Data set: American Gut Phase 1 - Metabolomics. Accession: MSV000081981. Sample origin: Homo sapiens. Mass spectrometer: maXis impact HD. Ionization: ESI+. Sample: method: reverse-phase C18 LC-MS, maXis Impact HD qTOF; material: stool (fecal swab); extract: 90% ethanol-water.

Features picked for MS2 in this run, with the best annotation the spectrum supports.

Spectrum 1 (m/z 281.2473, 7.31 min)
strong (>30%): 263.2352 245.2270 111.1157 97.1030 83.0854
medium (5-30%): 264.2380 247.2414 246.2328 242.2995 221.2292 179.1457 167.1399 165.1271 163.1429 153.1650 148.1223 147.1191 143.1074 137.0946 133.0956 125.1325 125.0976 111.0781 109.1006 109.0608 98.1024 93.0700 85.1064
Ion formula C18H33O2+; adduct and structure open.
Peak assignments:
83.0854: C6H11+
93.0700: C7H9+
109.1006: C8H13+
111.1157: C8H15+
125.1325: C9H17+
143.1074: C8H15O2+
165.1271: C11H17O+
245.2270: C18H29+ (2 H2O lost)
263.2352: C18H31O+ (H2O lost)

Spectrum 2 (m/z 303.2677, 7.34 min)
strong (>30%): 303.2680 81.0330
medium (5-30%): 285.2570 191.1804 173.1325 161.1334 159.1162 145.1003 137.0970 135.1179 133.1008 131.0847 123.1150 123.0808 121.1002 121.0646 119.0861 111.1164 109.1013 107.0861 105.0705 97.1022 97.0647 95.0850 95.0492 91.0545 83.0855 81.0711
Ion formula C21H35O+; adduct and structure open.
Candidates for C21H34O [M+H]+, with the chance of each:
2-[(8Z,11Z)-heptadeca-8,11-dienyl]furan, CCCCCC=CCC=CCCCCCCCc1ccco1 11%
none of these 89%
Peak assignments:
81.0330: C5H5O+
83.0855: C6H11+
91.0545: C7H7+
95.0492: C6H7O+
95.0850: C7H11+
97.0647: C6H9O+
105.0705: C8H9+
107.0861: C8H11+
109.1013: C8H13+
111.1164: C8H15+
119.0861: C9H11+
121.0646: C8H9O+
121.1002: C9H13+
123.0808: C8H11O+
131.0847: C10H11+
133.1008: C10H13+
145.1003: C11H13+
159.1162: C12H15+
173.1325: C13H17+
285.2570: C21H33+ (H2O lost)
303.2680: precursor

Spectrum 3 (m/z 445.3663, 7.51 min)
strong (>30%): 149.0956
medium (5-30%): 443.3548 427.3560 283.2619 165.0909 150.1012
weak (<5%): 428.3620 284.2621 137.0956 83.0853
Ion formula C29H49O3+; adduct and structure open.
Peak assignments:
149.0956: C10H13O+
165.0909: C10H13O2+
283.2619: C18H35O2+
427.3560: C29H47O2+ (H2O lost)

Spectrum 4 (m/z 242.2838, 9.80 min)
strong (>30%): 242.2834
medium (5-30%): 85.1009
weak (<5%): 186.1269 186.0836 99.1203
Ion formula C16H36N+; adduct and structure open. Likely class: Organonitrogen compounds.
Peak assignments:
85.1009: C6H13+
242.2834: precursor
